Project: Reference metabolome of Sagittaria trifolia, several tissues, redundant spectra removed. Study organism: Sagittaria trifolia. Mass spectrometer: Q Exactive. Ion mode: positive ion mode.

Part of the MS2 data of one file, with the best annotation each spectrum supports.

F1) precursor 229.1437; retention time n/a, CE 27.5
- 55.055=89 <C4H7+>
- 57.034=192 <C3H5O+>
- 57.071=46 <C4H9+>
- 59.050=57 <C3H7O+>
- 60.082=125
- 67.055=999 <C5H7+>
- 71.050=34
- 81.071=136 <C6H9+>
- 83.086=69 <C6H11+>
- 91.055=58 <C7H7+>
- 95.086=52 <C7H11+>
- 109.102=875 <C8H13+>
- 111.081=35
- 119.086=64 <C9H11+>
- 137.096=42 <C9H13O+ loss of C3H8O3>
- 155.107=84 <C9H15O2+ loss of C3H6O2>
- 173.117=276 <C9H17O3+ loss of C3H4O>
- 229.143=398 <C12H21O4+ precursor>
Annotation?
Likely formula C12H20O4 ([M+H]+, ion C12H21O4+).

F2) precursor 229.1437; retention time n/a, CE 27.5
- 55.055=89 <C4H7+>
- 57.034=181 <C3H5O+>
- 59.050=57 <C3H7O+>
- 67.055=999 <C5H7+>
- 71.050=43 <C4H7O+>
- 81.071=135 <C6H9+>
- 83.086=76 <C6H11+>
- 85.066=31
- 91.055=57 <C7H7+>
- 93.071=28
- 95.086=56 <C7H11+>
- 109.102=783 <C8H13+>
- 111.081=30
- 119.086=62 <C9H11+>
- 137.096=40 <C9H13O+ loss of C3H8O3>
- 155.107=78 <C9H15O2+ loss of C3H6O2>
- 173.117=249 <C9H17O3+ loss of C3H4O>
- 229.143=372 <C12H21O4+ precursor>
Best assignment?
Likely formula C12H20O4 ([M+H]+, ion C12H21O4+).

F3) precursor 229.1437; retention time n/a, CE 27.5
- 55.055=79 <C4H7+>
- 57.034=201 <C3H5O+>
- 59.050=56 <C3H7O+>
- 67.055=999 <C5H7+>
- 71.050=30
- 81.071=123 <C6H9+>
- 83.086=70 <C6H11+>
- 85.065=26
- 91.055=48 <C7H7+>
- 93.071=26
- 95.086=58 <C7H11+>
- 103.040=24
- 109.102=876 <C8H13+>
- 119.086=68 <C9H11+>
- 137.096=38
- 155.107=83 <C9H15O2+ loss of C3H6O2>
- 173.117=267 <C9H17O3+ loss of C3H4O>
- 229.143=434 <C12H21O4+ precursor>
What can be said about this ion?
Likely formula C12H20O4 ([M+H]+, ion C12H21O4+).

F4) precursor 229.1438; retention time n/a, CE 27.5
- 55.055=84 <C4H7+>
- 57.034=178 <C3H5O+>
- 59.050=49 <C3H7O+>
- 67.055=999 <C5H7+>
- 71.050=44 <C4H7O+>
- 81.071=131 <C6H9+>
- 83.086=66 <C6H11+>
- 85.066=38
- 91.055=65 <C7H7+>
- 93.070=36
- 95.086=54 <C7H11+>
- 109.102=840 <C8H13+>
- 111.081=29
- 119.086=59 <C9H11+>
- 137.096=45 <C9H13O+ loss of C3H8O3>
- 155.107=67 <C9H15O2+ loss of C3H6O2>
- 173.117=320 <C9H17O3+ loss of C3H4O>
- 229.143=380 <C12H21O4+ precursor>
Annotation?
Likely formula C12H20O4 ([M+H]+, ion C12H21O4+).

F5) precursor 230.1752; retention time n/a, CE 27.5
- 67.055=206 <C5H7+>
- 70.066=257 <C4H8N+>
- 71.050=76 <C4H7O+>
- 79.055=142 <C6H7+>
- 81.071=219 <C6H9+>
- 91.055=78 <C7H7+>
- 93.070=290 <C7H9+>
- 95.086=198 <C7H11+>
- 107.086=122 <C8H11+>
- 110.097=67 <C7H12N+>
- 131.049=76
- 135.117=166 <C10H15+ loss of C2H9NO3>
- 149.133=131 <C11H17+ loss of CH7NO3>
- 159.117=66 <C12H15+ loss of H9NO3>
- 177.127=69 <C12H17O+ loss of 2 H2O + NH3>
- 194.154=208 <C12H20NO+ loss of 2 H2O>
- 212.165=999 <C12H22NO2+ loss of H2O>
- 230.175=624 <C12H24NO3+ precursor>
Best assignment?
Likely formula C12H23NO3 ([M+H]+, ion C12H24NO3+).

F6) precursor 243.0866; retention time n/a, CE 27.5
- 61.029=107 <C2H5O2+>
- 91.055=174 <C7H7+>
- 95.050=158 <C6H7O+>
- 109.065=148 <C7H9O+>
- 123.044=174 <C7H7O2+>
- 133.029=121 <C8H5O2+>
- 137.060=217 <C8H9O2+>
- 140.047=999 <C7H8O3+•>
- 155.070=934 <C8H11O3+ loss of C3H4O3>
- 165.055=173 <C9H9O3+ loss of C2H6O3>
- 179.071=107 <C10H11O3+ loss of CH2O2 + H2O>
- 180.042=170 <C9H8O4+•>
- 181.050=743 <C9H9O4+ loss of C2H6O2>
- 193.049=271 <C10H9O4+ loss of CH6O2>
- 195.065=118 <C10H11O4+ loss of CH4O2>
- 207.065=240 <C11H11O4+ loss of 2 H2O>
- 225.076=227 <C11H13O5+ loss of H2O>
- 243.086=194 <C11H15O6+ precursor>
Best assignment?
Likely formula C11H14O6 ([M+H]+, ion C11H15O6+). Class: Organooxygen compounds.
Ranked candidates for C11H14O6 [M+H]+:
- 0.48 2,3-dihydroxy-1-(4-hydroxy-3,5-dimethoxyphenyl)propan-1-one, COc1cc(C(=O)C(O)CO)cc(OC)c1O
- 0.04 methyl 2-hydroxy-2-(4-hydroxy-3,5-dimethoxyphenyl)acetate, COC(=O)C(O)c1cc(OC)c(O)c(OC)c1
- 0.48 none of these

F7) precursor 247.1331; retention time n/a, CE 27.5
- 53.040=23
- 55.055=728 <C4H7+>
- 83.050=999 <C5H7O+>
- 91.055=23
- 104.993=35
- 119.086=118 <C9H11+>
- 147.081=280 <C10H11O+>
What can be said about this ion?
The ion is C15H19O3+.
Ranked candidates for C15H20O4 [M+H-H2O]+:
- 0.10 CC=C(C)C(=O)OCC(C)(O)c1ccc(C)cc1O
- 0.90 none of these

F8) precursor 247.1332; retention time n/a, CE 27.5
- 55.055=135 <C4H7+>
- 83.050=999 <C5H7O+>
- 91.055=20
- 98.985=65
- 104.993=114
- 119.086=43 <C9H11+>
- 147.081=116 <C10H11O+>
What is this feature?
The ion is C15H19O3+.
Ranked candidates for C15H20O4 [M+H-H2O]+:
- 0.10 CC=C(C)C(=O)OCC(C)(O)c1ccc(C)cc1O
- 0.90 none of these

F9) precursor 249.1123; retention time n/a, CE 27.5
- 91.055=64 <C7H7+>
- 128.062=89 <C10H8+•>
- 129.070=162 <C10H9+>
- 131.049=88 <C9H7O+>
- 131.086=165 <C10H11+>
- 141.070=81 <C11H9+>
- 144.057=77 <C10H8O+•>
- 157.065=82 <C11H9O+ loss of C3H8O3>
- 159.081=244 <C11H11O+ loss of C3H6O3>
- 161.096=64 <C11H13O+ loss of C3H4O3>
- 170.073=73 <C12H10O+•>
- 171.080=55 <C12H11O+ loss of C2H6O3>
- 187.075=165 <C12H11O2+ loss of C2H6O2>
- 189.091=79 <C12H13O2+ loss of C2H4O2>
- 203.070=61 <C12H11O3+ loss of C2H6O>
- 204.078=115 <C12H12O3+•>
- 231.101=56 <C14H15O3+ loss of H2O>
- 249.112=999 <C14H17O4+ precursor>
Best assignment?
The ion is C14H17O4+.

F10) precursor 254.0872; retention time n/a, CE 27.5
- 61.029=63 <C2H5O2+>
- 71.014=55 <C3H3O2+>
- 75.045=151 <C3H7O2+>
- 87.045=56 <C4H7O2+>
- 89.024=35
- 98.984=23
- 103.039=211 <C4H7O3+>
- 131.034=70 <C5H7O4+>
- 159.029=447 <C6H7O5+ loss of C2H9NO3>
- 187.024=50 <C7H7O6+ loss of CH9NO2>
- 219.050=999 <C8H11O7+ loss of H2O + NH3>
- 220.053=21
Which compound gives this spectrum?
Likely formula C8H12O8 ([M+NH4]+, ion C8H16NO8+).
Ranked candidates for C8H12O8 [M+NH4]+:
- 0.13 COC(=O)C(O)C(O)(C(=O)OC)C(=O)OC (in silico)
- 0.09 COC(=O)C(O)C(O)(CC(=O)O)C(=O)OC
- 0.78 none of these

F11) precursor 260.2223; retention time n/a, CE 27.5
- 55.055=54 <C4H7+>
- 57.034=44 <C3H5O+>
- 60.045=73 <C2H6NO+>
- 67.055=62 <C5H7+>
- 68.050=61 <C4H6N+>
- 69.071=89 <C5H9+>
- 81.071=79 <C6H9+>
- 83.086=39 <C6H11+>
- 94.066=59 <C6H8N+>
- 95.086=111 <C7H11+>
- 172.943=51
- 186.185=444 <C11H24NO+ loss of C3H6O2>
- 190.953=36
- 194.191=102 <C13H24N+ loss of CH6O3>
- 195.959=42
- 224.201=185 <C14H26NO+ loss of 2 H2O>
- 242.211=117 <C14H28NO2+ loss of H2O>
- 260.222=999 <C14H30NO3+ precursor>
Best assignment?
Likely formula C14H29NO3 ([M+H]+, ion C14H30NO3+).
Ranked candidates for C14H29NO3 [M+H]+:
- 0.12 2-(hydroxymethyl)-5-nonylpyrrolidine-3,4-diol, CCCCCCCCCC1NC(CO)C(O)C1O
- 0.88 none of these

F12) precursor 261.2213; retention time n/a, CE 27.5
- 67.055=277 <C5H7+>
- 79.055=425 <C6H7+>
- 81.071=340 <C6H9+>
- 91.055=188 <C7H7+>
- 93.070=548 <C7H9+>
- 95.086=243 <C7H11+>
- 105.070=124 <C8H9+>
- 107.086=365 <C8H11+>
- 109.102=107 <C8H13+>
- 121.102=327 <C9H13+>
- 131.086=111 <C10H11+>
- 133.101=112 <C10H13+>
- 135.117=277 <C10H15+>
- 145.101=100 <C11H13+>
- 149.133=187 <C11H17+>
- 163.148=129 <C12H19+ loss of C6H10O>
- 243.211=205 <C18H27+ loss of H2O>
- 261.221=999 <C18H29O+ precursor>
What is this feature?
The ion is C18H29O+.

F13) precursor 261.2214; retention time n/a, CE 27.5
- 55.055=102 <C4H7+>
- 67.055=295 <C5H7+>
- 79.055=438 <C6H7+>
- 81.071=328 <C6H9+>
- 91.055=203 <C7H7+>
- 93.070=571 <C7H9+>
- 95.086=248 <C7H11+>
- 105.070=137 <C8H9+>
- 107.086=332 <C8H11+>
- 109.102=99 <C8H13+>
- 119.086=103 <C9H11+>
- 121.101=316 <C9H13+>
- 131.086=106 <C10H11+>
- 135.117=254 <C10H15+>
- 149.133=200 <C11H17+>
- 163.148=123 <C12H19+ loss of C6H10O>
- 243.211=214 <C18H27+ loss of H2O>
- 261.221=999 <C18H29O+ precursor>
Annotation?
The ion is C18H29O+.

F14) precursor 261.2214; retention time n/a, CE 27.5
- 67.055=403 <C5H7+>
- 79.055=602 <C6H7+>
- 81.071=419 <C6H9+>
- 91.055=297 <C7H7+>
- 93.070=798 <C7H9+>
- 95.086=303 <C7H11+>
- 105.070=203 <C8H9+>
- 107.086=486 <C8H11+>
- 109.102=125 <C8H13+>
- 119.086=138 <C9H11+>
- 121.101=365 <C9H13+>
- 131.086=188 <C10H11+>
- 135.117=282 <C10H15+>
- 145.101=152 <C11H13+>
- 149.133=215 <C11H17+>
- 163.148=139 <C12H19+ loss of C6H10O>
- 243.211=284 <C18H27+ loss of H2O>
- 261.221=999 <C18H29O+ precursor>
What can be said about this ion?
The ion is C18H29O+.

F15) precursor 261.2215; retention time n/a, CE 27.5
- 67.055=408 <C5H7+>
- 79.055=600 <C6H7+>
- 81.071=434 <C6H9+>
- 91.055=272 <C7H7+>
- 93.070=775 <C7H9+>
- 95.086=319 <C7H11+>
- 105.070=194 <C8H9+>
- 107.086=466 <C8H11+>
- 119.086=140 <C9H11+>
- 121.101=368 <C9H13+>
- 131.086=174 <C10H11+>
- 135.117=294 <C10H15+>
- 145.101=142 <C11H13+>
- 149.133=199 <C11H17+>
- 161.133=116 <C12H17+>
- 163.148=158 <C12H19+ loss of C6H10O>
- 243.211=299 <C18H27+ loss of H2O>
- 261.221=999 <C18H29O+ precursor>
What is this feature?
The ion is C18H29O+.

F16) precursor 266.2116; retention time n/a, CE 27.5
- 56.050=76 <C3H6N+>
- 67.055=60 <C5H7+>
- 70.066=47 <C4H8N+>
- 79.055=100 <C6H7+>
- 81.071=113 <C6H9+>
- 91.055=112 <C7H7+>
- 93.070=100 <C7H9+>
- 95.086=112 <C7H11+>
- 105.070=85 <C8H9+>
- 107.086=120 <C8H11+>
- 119.086=48 <C9H11+>
- 122.071=56
- 133.101=60 <C10H13+>
- 147.117=73 <C11H15+>
- 182.050=59
- 189.164=190 <C14H21+ loss of C2H7NO2>
- 206.191=102 <C14H24N+ loss of C2H4O2>
- 266.212=999 <C16H28NO2+ precursor>
What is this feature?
The ion is C16H28NO2+.

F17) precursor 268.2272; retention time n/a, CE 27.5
- 55.055=260 <C4H7+>
- 67.055=701 <C5H7+>
- 69.071=162 <C5H9+>
- 70.066=200 <C4H8N+>
- 79.055=402 <C6H7+>
- 81.071=555 <C6H9+>
- 91.055=380 <C7H7+>
- 93.071=514 <C7H9+>
- 95.086=395 <C7H11+>
- 105.070=252 <C8H9+>
- 107.086=284 <C8H11+>
- 119.086=182 <C9H11+>
- 121.102=195 <C9H13+>
- 131.086=193 <C10H11+>
- 136.062=292
- 232.206=324 <C16H26N+ loss of 2 H2O>
- 250.217=977 <C16H28NO+ loss of H2O>
- 268.227=999 <C16H30NO2+ precursor>
What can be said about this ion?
The ion is C16H30NO2+.

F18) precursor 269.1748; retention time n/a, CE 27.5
- 55.055=256 <C4H7+>
- 57.034=351 <C3H5O+>
- 67.055=863 <C5H7+>
- 69.071=315 <C5H9+>
- 79.055=425 <C6H7+>
- 81.071=999 <C6H9+>
- 83.086=201 <C6H11+>
- 91.055=293 <C7H7+>
- 93.070=727 <C7H9+>
- 95.086=317 <C7H11+>
- 97.065=184 <C6H9O+>
- 104.993=389
- 105.070=152 <C8H9+>
- 107.086=346 <C8H11+>
- 133.101=156 <C10H13+>
- 149.133=404 <C11H17+>
- 159.117=328 <C12H15+>
- 269.174=810 <C15H25O4+ precursor>
What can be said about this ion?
The ion is C15H25O4+.

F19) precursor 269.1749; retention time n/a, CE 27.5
- 55.055=211 <C4H7+>
- 57.034=355 <C3H5O+>
- 67.055=819 <C5H7+>
- 69.071=316 <C5H9+>
- 79.055=441 <C6H7+>
- 81.071=999 <C6H9+>
- 83.086=183 <C6H11+>
- 91.055=268 <C7H7+>
- 93.070=682 <C7H9+>
- 95.086=290 <C7H11+>
- 97.065=179 <C6H9O+>
- 104.993=248
- 107.086=400 <C8H11+>
- 121.102=166 <C9H13+>
- 149.133=419 <C11H17+>
- 159.117=242 <C12H15+>
- 195.138=169 <C12H19O2+ loss of C3H6O2>
- 269.175=733 <C15H25O4+ precursor>
Best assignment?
The ion is C15H25O4+.

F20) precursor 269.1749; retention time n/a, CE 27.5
- 55.055=224 <C4H7+>
- 57.034=311 <C3H5O+>
- 67.055=815 <C5H7+>
- 69.071=287 <C5H9+>
- 79.055=515 <C6H7+>
- 81.071=999 <C6H9+>
- 83.086=187 <C6H11+>
- 91.055=306 <C7H7+>
- 93.070=774 <C7H9+>
- 95.086=246 <C7H11+>
- 97.065=179 <C6H9O+>
- 107.086=303 <C8H11+>
- 121.101=184 <C9H13+>
- 149.133=438 <C11H17+>
- 159.117=310 <C12H15+>
- 177.127=181 <C12H17O+ loss of C3H8O3>
- 195.138=173 <C12H19O2+ loss of C3H6O2>
- 269.175=775 <C15H25O4+ precursor>
What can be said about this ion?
The ion is C15H25O4+.

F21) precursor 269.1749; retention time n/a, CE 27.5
- 55.055=222 <C4H7+>
- 57.034=290 <C3H5O+>
- 67.055=792 <C5H7+>
- 69.071=270 <C5H9+>
- 79.055=457 <C6H7+>
- 81.071=999 <C6H9+>
- 83.086=194 <C6H11+>
- 91.055=247 <C7H7+>
- 93.071=639 <C7H9+>
- 95.086=287 <C7H11+>
- 97.065=173 <C6H9O+>
- 107.086=314 <C8H11+>
- 121.102=188 <C9H13+>
- 149.133=470 <C11H17+>
- 159.117=292 <C12H15+>
- 177.128=201 <C12H17O+ loss of C3H8O3>
- 195.138=158 <C12H19O2+ loss of C3H6O2>
- 269.175=886 <C15H25O4+ precursor>
Annotation?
The ion is C15H25O4+.

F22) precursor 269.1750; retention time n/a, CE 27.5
- 55.055=193 <C4H7+>
- 57.034=330 <C3H5O+>
- 67.055=759 <C5H7+>
- 69.071=255 <C5H9+>
- 79.055=429 <C6H7+>
- 81.071=999 <C6H9+>
- 83.086=180 <C6H11+>
- 91.055=258 <C7H7+>
- 93.071=692 <C7H9+>
- 95.086=224 <C7H11+>
- 97.065=172 <C6H9O+>
- 104.993=258
- 107.086=380 <C8H11+>
- 121.101=196 <C9H13+>
- 149.133=495 <C11H17+>
- 159.117=246 <C12H15+>
- 195.138=168 <C12H19O2+ loss of C3H6O2>
- 269.175=773 <C15H25O4+ precursor>
Which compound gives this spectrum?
The ion is C15H25O4+.

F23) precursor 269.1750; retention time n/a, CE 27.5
- 55.055=165 <C4H7+>
- 57.034=284 <C3H5O+>
- 67.055=844 <C5H7+>
- 69.071=301 <C5H9+>
- 79.055=462 <C6H7+>
- 81.071=999 <C6H9+>
- 83.086=220 <C6H11+>
- 91.055=251 <C7H7+>
- 93.070=713 <C7H9+>
- 95.086=273 <C7H11+>
- 97.065=156 <C6H9O+>
- 107.086=359 <C8H11+>
- 121.101=194 <C9H13+>
- 133.101=157 <C10H13+>
- 149.133=481 <C11H17+>
- 159.117=285 <C12H15+>
- 177.127=188 <C12H17O+ loss of C3H8O3>
- 269.175=749 <C15H25O4+ precursor>
What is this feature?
The ion is C15H25O4+.

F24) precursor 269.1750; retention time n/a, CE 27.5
- 55.055=224 <C4H7+>
- 57.034=328 <C3H5O+>
- 67.055=812 <C5H7+>
- 69.071=251 <C5H9+>
- 79.055=445 <C6H7+>
- 81.071=999 <C6H9+>
- 83.086=187 <C6H11+>
- 91.055=283 <C7H7+>
- 93.071=690 <C7H9+>
- 95.086=242 <C7H11+>
- 97.065=174 <C6H9O+>
- 107.086=338 <C8H11+>
- 133.101=189 <C10H13+>
- 149.133=407 <C11H17+>
- 159.117=342 <C12H15+>
- 177.128=176 <C12H17O+ loss of C3H8O3>
- 195.138=175 <C12H19O2+ loss of C3H6O2>
- 269.175=894 <C15H25O4+ precursor>
Best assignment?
The ion is C15H25O4+.

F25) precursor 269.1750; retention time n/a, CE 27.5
- 55.055=194 <C4H7+>
- 57.034=343 <C3H5O+>
- 67.055=795 <C5H7+>
- 69.071=298 <C5H9+>
- 79.055=475 <C6H7+>
- 81.071=999 <C6H9+>
- 83.086=183 <C6H11+>
- 91.055=260 <C7H7+>
- 93.070=687 <C7H9+>
- 95.086=240 <C7H11+>
- 97.065=159 <C6H9O+>
- 107.086=346 <C8H11+>
- 121.102=167 <C9H13+>
- 131.086=159 <C10H11+>
- 149.133=455 <C11H17+>
- 159.117=254 <C12H15+>
- 177.128=170 <C12H17O+ loss of C3H8O3>
- 269.175=835 <C15H25O4+ precursor>
Which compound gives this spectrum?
The ion is C15H25O4+.

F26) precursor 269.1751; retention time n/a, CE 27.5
- 55.055=212 <C4H7+>
- 57.034=370 <C3H5O+>
- 67.055=792 <C5H7+>
- 69.071=254 <C5H9+>
- 79.055=478 <C6H7+>
- 81.071=999 <C6H9+>
- 83.050=173 <C5H7O+>
- 83.086=173 <C6H11+>
- 91.055=264 <C7H7+>
- 93.070=728 <C7H9+>
- 95.086=254 <C7H11+>
- 104.993=176
- 107.086=337 <C8H11+>
- 121.102=206 <C9H13+>
- 149.133=445 <C11H17+>
- 159.117=192 <C12H15+>
- 195.138=150 <C12H19O2+ loss of C3H6O2>
- 269.175=715 <C15H25O4+ precursor>
Annotation?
The ion is C15H25O4+.

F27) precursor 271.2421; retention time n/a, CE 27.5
- 81.071=123 <C6H9+>
- 95.086=184 <C7H11+>
- 105.070=82 <C8H9+>
- 107.086=126 <C8H11+>
- 109.102=140 <C8H13+>
- 119.086=143 <C9H11+>
- 121.101=107 <C9H13+>
- 133.101=106 <C10H13+>
- 145.101=108 <C11H13+>
- 147.117=82 <C11H15+>
- 159.117=129 <C12H15+>
- 161.133=88 <C12H17+>
- 173.133=102 <C13H17+ loss of C7H14>
- 175.148=74 <C13H19+ loss of C7H12>
- 187.148=87 <C14H19+ loss of C6H12>
- 201.164=136 <C15H21+ loss of C5H10>
- 215.179=155 <C16H23+ loss of C4H8>
- 271.242=999 <C20H31+ precursor>
Identity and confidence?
The ion is C20H31+.

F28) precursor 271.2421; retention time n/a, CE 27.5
- 81.071=205 <C6H9+>
- 93.070=131 <C7H9+>
- 95.086=259 <C7H11+>
- 105.070=201 <C8H9+>
- 107.086=167 <C8H11+>
- 109.102=216 <C8H13+>
- 119.086=239 <C9H11+>
- 121.101=133 <C9H13+>
- 133.101=182 <C10H13+>
- 145.101=181 <C11H13+>
- 147.117=202 <C11H15+>
- 159.117=145 <C12H15+>
- 161.132=219 <C12H17+>
- 175.148=159 <C13H19+ loss of C7H12>
- 187.148=113 <C14H19+ loss of C6H12>
- 201.164=129 <C15H21+ loss of C5H10>
- 215.179=219 <C16H23+ loss of C4H8>
- 271.242=999 <C20H31+ precursor>
Identity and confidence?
The ion is C20H31+.

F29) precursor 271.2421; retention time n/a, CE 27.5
- 69.071=223 <C5H9+>
- 81.071=302 <C6H9+>
- 93.070=219 <C7H9+>
- 95.086=458 <C7H11+>
- 105.070=335 <C8H9+>
- 107.086=251 <C8H11+>
- 109.102=307 <C8H13+>
- 119.086=481 <C9H11+>
- 121.102=198 <C9H13+>
- 133.101=241 <C10H13+>
- 145.101=417 <C11H13+>
- 159.117=596 <C12H15+>
- 161.133=292 <C12H17+>
- 173.132=178 <C13H17+ loss of C7H14>
- 187.148=177 <C14H19+ loss of C6H12>
- 201.164=227 <C15H21+ loss of C5H10>
- 215.179=175 <C16H23+ loss of C4H8>
- 271.242=999 <C20H31+ precursor>
Annotation?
The ion is C20H31+.
